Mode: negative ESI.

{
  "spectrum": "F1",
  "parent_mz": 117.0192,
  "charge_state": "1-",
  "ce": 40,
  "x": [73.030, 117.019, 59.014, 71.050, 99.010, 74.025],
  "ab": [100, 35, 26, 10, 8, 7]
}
The ion is C4H5O4-. Eluted at 7.7 min.
Fragment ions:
- m/z 59.014 C2H3O2-
- m/z 73.030 C3H5O2-
- m/z 117.019 precursor

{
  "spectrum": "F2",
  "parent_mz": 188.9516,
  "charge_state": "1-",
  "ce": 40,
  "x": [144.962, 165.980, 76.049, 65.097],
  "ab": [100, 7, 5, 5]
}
C7H3Cl2O2-; most likely C7H4Cl2O2 as [M-H]-. No structure assigned. Eluted at 3.7 min.
Fragment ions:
- m/z 144.962 C6H3Cl2-
Ranked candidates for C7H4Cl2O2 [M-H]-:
- 2,4-Dichlorobenzoic acid, O=C(O)c1ccc(Cl)cc1Cl (41%)
- 2,5-dichlorobenzoic acid, O=C(O)c1cc(Cl)ccc1Cl (13%)
- 3,4-dichlorobenzoic acid, O=C(O)c1ccc(Cl)c(Cl)c1 (13%)
- not listed (33%)

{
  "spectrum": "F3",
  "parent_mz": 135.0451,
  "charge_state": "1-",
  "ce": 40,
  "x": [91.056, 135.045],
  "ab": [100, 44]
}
C8H7O2-; most likely C8H8O2 as [M-H]-. No structure assigned. Eluted at 3.7 min.
Fragment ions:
- m/z 91.056 C7H7-
- m/z 135.045 precursor
Ranked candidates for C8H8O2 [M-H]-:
- o-Toluic acid, Cc1ccccc1C(=O)O (30%)
- 4-Methylbenzoic acid, Cc1ccc(C(=O)O)cc1 (10%)
- not listed (60%)

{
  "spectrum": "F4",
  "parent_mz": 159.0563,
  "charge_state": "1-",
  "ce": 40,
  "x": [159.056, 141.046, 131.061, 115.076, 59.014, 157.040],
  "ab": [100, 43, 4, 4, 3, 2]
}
C9H7N2O-; most likely C9H8N2O as [M-H]-. No structure assigned. Eluted at 3.6 min.
Fragment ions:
- m/z 131.061 C8H7N2-
- m/z 141.046 C9H5N2-
- m/z 159.056 precursor
Ranked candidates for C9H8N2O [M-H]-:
- N-(4aH-isoquinolin-5-ylidene)hydroxylamine, ON=C1C=CC=C2C=NC=CC21 (7%)
- 2-methyl-1H-pyrrolo[2,3-b]pyridine-3-carbaldehyde, Cc1[nH]c2ncccc2c1C=O (3%)
- not listed (90%)

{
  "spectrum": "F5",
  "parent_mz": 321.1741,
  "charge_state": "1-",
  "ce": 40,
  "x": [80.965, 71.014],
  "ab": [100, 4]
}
C15H29O5S-; most likely C15H30O5S as [M-H]-. No structure assigned. Class: Fatty Acyls. Eluted at 2.8 min.
Fragment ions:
- m/z 71.014 C3H3O2-
- m/z 80.965 HO3S-
Ranked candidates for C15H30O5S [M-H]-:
- 3-dodecoxy-3-oxopropane-1-sulfonic acid, CCCCCCCCCCCCOC(=O)CCS(=O)(=O)O (48%)
- not listed (52%)

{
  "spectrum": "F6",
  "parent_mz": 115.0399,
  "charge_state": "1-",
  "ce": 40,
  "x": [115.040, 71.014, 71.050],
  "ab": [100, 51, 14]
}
C5H7O3-; most likely C5H8O3 as [M-H]-. No structure assigned. Eluted at 4.5 min.
Fragment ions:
- m/z 71.014 C3H3O2-
- m/z 71.050 C4H7O-
- m/z 115.040 precursor
Ranked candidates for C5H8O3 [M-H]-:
- Hydroxyethyl acrylate, C=CC(=O)OCCO (27%)
- 3-hydroxycyclobutane-1-carboxylic acid, O=C(O)C1CC(O)C1 (10%)
- 3-ethenoxypropanoic acid, C=COCCC(=O)O (8%)
- allyl lactate, C=COC(=O)C(C)O (6%)
- 4-methyloxetane-2-carboxylic acid, CC1CC(C(=O)O)O1 (5%)
- not listed (44%)

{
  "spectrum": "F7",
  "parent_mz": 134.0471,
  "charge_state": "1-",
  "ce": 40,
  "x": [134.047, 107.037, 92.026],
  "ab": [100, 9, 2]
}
The ion is C5H4N5-. Eluted at 6.3 min.
Fragment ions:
- m/z 92.026 C4H2N3-
- m/z 107.037 C4H3N4-
- m/z 134.047 precursor

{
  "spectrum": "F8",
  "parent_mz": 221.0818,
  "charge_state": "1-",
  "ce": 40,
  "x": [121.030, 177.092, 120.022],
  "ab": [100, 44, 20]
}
C12H13O4-; most likely C12H14O4 as [M-H]-. No structure assigned. Class: Benzene and substituted derivatives. Eluted at 3.6 min.
Fragment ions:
- m/z 120.022 C7H4O2-•
- m/z 121.030 C7H5O2-
- m/z 177.092 C11H13O2-
Ranked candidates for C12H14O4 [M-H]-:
- 4-butoxycarbonylbenzoic acid, CCCCOC(=O)c1ccc(C(=O)O)cc1 (12%)
- not listed (88%)

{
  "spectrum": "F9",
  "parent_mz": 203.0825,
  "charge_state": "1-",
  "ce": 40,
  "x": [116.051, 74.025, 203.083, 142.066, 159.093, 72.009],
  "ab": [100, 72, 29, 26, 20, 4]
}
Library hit: Tryptophan; C11H12N2O2; [M-H]-; NC(Cc1c[nH]c2ccccc12)C(=O)O. Eluted at 7.2 min.
Fragment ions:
- m/z 72.009 C2H2NO2-
- m/z 74.025 C2H4NO2- glycinate
- m/z 116.051 C8H6N- from *c1c[nH]c2ccccc12
- m/z 142.066 C10H8N-
- m/z 159.093 C10H11N2-
- m/z 203.083 precursor

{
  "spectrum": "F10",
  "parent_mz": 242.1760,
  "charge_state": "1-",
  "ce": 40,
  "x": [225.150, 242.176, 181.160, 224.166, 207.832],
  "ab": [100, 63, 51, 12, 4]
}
C13H24NO3-; most likely C13H25NO3 as [M-H]-. No structure assigned. Eluted at 3.7 min.
Fragment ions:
- m/z 181.160 C12H21O-
- m/z 224.166 C13H22NO2-
- m/z 225.150 C13H21O3-
- m/z 242.176 precursor
Ranked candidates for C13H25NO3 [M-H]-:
- 13-amino-13-oxotridecanoic acid, NC(=O)CCCCCCCCCCCC(=O)O (in silico) (17%)
- not listed (83%)

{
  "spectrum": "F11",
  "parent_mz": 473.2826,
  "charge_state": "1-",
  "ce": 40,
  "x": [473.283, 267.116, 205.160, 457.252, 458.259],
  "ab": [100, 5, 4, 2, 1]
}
The ion is C28H42O4P-. Eluted at 2.7 min.
Fragment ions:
- m/z 205.160 C14H21O-
- m/z 267.116 C14H20O3P-
- m/z 457.252 C27H38O4P-
- m/z 458.259 C27H39O4P-•
- m/z 473.283 precursor

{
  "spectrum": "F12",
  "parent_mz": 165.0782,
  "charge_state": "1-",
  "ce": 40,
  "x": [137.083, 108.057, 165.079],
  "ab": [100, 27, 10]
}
Unassigned. Eluted at 6.1 min.

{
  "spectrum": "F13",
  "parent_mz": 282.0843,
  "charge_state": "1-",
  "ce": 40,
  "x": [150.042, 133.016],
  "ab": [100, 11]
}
The ion is C10H12N5O5-. Class: Purine nucleosides. Eluted at 7.7 min.
Fragment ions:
- m/z 150.042 C5H4N5O-

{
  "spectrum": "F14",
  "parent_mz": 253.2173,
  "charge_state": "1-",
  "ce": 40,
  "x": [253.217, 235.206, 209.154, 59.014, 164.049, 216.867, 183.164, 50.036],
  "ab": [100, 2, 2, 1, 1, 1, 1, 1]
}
The ion is C16H29O2-. Eluted at 3.2 min.
Fragment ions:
- m/z 59.014 C2H3O2-
- m/z 209.154 C13H21O2-
- m/z 235.206 C16H27O-
- m/z 253.217 precursor

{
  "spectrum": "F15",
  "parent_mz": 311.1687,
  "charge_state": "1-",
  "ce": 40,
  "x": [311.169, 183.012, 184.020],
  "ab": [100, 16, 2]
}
C17H27O3S-; most likely C17H28O3S as [M-H]-. No structure assigned. Eluted at 2.7 min.
Fragment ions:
- m/z 183.012 C8H7O3S-
- m/z 184.020 C8H8O3S-•
- m/z 311.169 precursor
Ranked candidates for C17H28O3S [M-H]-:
- 4-undecan-3-ylbenzenesulfonic acid, CCCCCCCCC(CC)c1ccc(S(=O)(=O)O)cc1 (13%)
- 4-undecan-6-ylbenzenesulfonic acid, CCCCCC(CCCCC)c1ccc(S(=O)(=O)O)cc1 (11%)
- C11-LAS, CCCCCCC(CCCC)c1ccc(S(=O)(=O)O)cc1 (7%)
- 4-undecan-2-ylbenzenesulfonic acid, CCCCCCCCCC(C)c1ccc(S(=O)(=O)O)cc1 (7%)
- not listed (62%)

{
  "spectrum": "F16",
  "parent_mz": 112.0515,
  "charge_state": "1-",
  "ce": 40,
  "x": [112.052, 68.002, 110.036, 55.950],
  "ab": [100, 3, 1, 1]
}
The ion is C4H6N3O-. Eluted at 2.4 min.
Fragment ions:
- m/z 68.002 C2N2O-•
- m/z 112.052 precursor

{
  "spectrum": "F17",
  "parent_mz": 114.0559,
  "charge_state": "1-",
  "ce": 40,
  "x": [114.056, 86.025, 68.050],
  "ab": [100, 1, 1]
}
The ion is C5H8NO2-. Eluted at 6.5 min.
Fragment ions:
- m/z 68.050 C4H6N-
- m/z 86.025 C3H4NO2-
- m/z 114.056 precursor

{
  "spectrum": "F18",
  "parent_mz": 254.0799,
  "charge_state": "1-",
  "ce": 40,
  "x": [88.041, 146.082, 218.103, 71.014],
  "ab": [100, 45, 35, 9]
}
Best structure, with high confidence: pantothenic acid, CC(C)(CO)C(O)C(=O)NCCC(=O)O (C9H17NO5, [M+Cl]-). Eluted at 7.9 min.
Fragment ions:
- m/z 71.014 C3H3O2-
- m/z 88.041 C3H6NO2-
- m/z 146.082 C6H12NO3- from *NC(=O)C(O)C(C)(C)CO
- m/z 218.103 C9H16NO5-
Ranked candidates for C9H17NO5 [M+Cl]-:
- pantothenic acid, CC(C)(CO)C(O)C(=O)NCCC(=O)O (97%)
- not listed (3%)

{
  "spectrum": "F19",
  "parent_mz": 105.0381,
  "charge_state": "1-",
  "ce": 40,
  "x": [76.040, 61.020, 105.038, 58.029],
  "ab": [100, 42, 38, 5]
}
Unassigned. Eluted at 5.9 min.

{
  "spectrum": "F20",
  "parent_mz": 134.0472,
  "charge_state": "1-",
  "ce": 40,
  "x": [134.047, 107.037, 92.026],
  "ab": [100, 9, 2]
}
The ion is C5H4N5-. Eluted at 2.4 min.
Fragment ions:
- m/z 92.026 C4H2N3-
- m/z 107.037 C4H3N4-
- m/z 134.047 precursor

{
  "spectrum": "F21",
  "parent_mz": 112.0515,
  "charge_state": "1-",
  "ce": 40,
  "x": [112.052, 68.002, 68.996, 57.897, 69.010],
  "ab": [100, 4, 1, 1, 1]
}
The ion is C4H6N3O-. Eluted at 4.4 min.
Fragment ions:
- m/z 68.002 C2N2O-•
- m/z 69.010 C2HN2O-
- m/z 112.052 precursor

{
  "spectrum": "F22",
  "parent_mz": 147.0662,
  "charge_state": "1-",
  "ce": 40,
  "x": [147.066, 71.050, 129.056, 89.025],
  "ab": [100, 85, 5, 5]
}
The ion is C6H11O4-. Eluted at 5.4 min.
Fragment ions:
- m/z 71.050 C4H7O-
- m/z 89.025 C3H5O3-
- m/z 129.056 C6H9O3-
- m/z 147.066 precursor

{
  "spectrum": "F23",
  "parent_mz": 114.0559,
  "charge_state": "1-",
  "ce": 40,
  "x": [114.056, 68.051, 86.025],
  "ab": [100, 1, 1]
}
The ion is C5H8NO2-. Eluted at 6.9 min.
Fragment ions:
- m/z 68.051 C4H6N-
- m/z 86.025 C3H4NO2-
- m/z 114.056 precursor

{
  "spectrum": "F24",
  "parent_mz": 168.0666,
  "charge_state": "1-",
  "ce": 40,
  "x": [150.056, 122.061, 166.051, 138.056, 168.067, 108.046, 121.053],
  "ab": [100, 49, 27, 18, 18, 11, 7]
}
pyridoxine, C8H11NO3, [M-H]-, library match (level 2). SMILES Cc1ncc(CO)c(CO)c1O. Eluted at 6.2 min.
Fragment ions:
- m/z 108.046 C6H6NO-
- m/z 122.061 C7H8NO-
- m/z 138.056 C7H8NO2-
- m/z 150.056 C8H8NO2-
- m/z 168.067 precursor

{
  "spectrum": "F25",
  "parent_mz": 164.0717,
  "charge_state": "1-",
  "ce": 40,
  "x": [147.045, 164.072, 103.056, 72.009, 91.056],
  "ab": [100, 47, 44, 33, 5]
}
Best structure, with high confidence: Phenylalanine, NC(Cc1ccccc1)C(=O)O (C9H11NO2, [M-H]-). Eluted at 7.3 min.
Fragment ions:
- m/z 72.009 C2H2NO2-
- m/z 91.056 C7H7- from *Cc1ccccc1
- m/z 103.056 C8H7-
- m/z 147.045 C9H7O2-
- m/z 164.072 precursor
Ranked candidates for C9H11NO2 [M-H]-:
- Phenylalanine, NC(Cc1ccccc1)C(=O)O (96%)
- not listed (4%)

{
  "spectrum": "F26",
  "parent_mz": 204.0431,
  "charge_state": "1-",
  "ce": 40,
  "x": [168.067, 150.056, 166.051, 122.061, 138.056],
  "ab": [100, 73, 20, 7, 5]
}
The ion is C8H11ClNO3-. Eluted at 5.8 min.
Fragment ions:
- m/z 122.061 C7H8NO-
- m/z 138.056 C7H8NO2-
- m/z 150.056 C8H8NO2-
- m/z 168.067 C8H10NO3-
Ranked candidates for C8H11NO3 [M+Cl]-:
- pyridoxine, Cc1ncc(CO)c(CO)c1O (30%)
- not listed (70%)

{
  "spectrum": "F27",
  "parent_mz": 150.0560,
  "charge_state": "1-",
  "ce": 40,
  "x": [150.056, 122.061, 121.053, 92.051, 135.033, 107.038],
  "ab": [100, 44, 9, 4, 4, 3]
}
The ion is C8H8NO2-. Eluted at 5.1 min.
Fragment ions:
- m/z 92.051 C6H6N-
- m/z 121.053 C7H7NO-•
- m/z 122.061 C7H8NO-
- m/z 150.056 precursor

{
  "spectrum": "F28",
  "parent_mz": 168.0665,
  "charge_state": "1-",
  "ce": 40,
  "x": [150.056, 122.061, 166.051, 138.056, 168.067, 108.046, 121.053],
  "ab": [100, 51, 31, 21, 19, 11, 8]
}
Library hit: pyridoxine; C8H11NO3; [M-H]-; Cc1ncc(CO)c(CO)c1O. Eluted at 5.3 min.
Fragment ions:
- m/z 108.046 C6H6NO-
- m/z 122.061 C7H8NO-
- m/z 138.056 C7H8NO2-
- m/z 150.056 C8H8NO2-
- m/z 168.067 precursor

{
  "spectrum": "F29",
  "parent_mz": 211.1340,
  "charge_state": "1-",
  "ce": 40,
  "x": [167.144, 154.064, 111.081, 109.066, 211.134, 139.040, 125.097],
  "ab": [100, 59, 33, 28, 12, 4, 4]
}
C12H19O3-; most likely C12H20O3 as [M-H]-. No structure assigned. Eluted at 3.1 min.
Fragment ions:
- m/z 109.066 C7H9O-
- m/z 111.081 C7H11O-
- m/z 125.097 C8H13O-
- m/z 139.040 C7H7O3-
- m/z 154.064 C8H10O3-•
- m/z 167.144 C11H19O-
- m/z 211.134 precursor
Ranked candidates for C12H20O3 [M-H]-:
- 2-tert-butyl-5,5-dimethyl-4-oxohex-2-enoic acid, CC(C)(C)C(=O)C=C(C(=O)O)C(C)(C)C (6%)
- 3,3-bis(2-methylpropyl)oxolane-2,5-dione, CC(C)CC1(CC(C)C)CC(=O)OC1=O (6%)
- 3,5-ditert-butyl-5-hydroxyfuran-2-one, CC(C)(C)C1=CC(O)(C(C)(C)C)OC1=O (6%)
- 3,4-ditert-butyloxolane-2,5-dione, CC(C)(C)C1C(=O)OC(=O)C1C(C)(C)C (3%)
- not listed (79%)

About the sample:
Species: Mus musculus
Instrument: Thermo Q Exactive Orbitrap
This injection: treatment: none (no isotopic labeling); genotype: wild type; strain: Rx-GFP knock-in EB5 embryonic stem cell line; material: embryonic stem cell derived eye organoids; extract: 80% methanol; chromatography: HILIC; XBridge BEH Amide (100 x 3.0mm, 3.5um)
Dataset: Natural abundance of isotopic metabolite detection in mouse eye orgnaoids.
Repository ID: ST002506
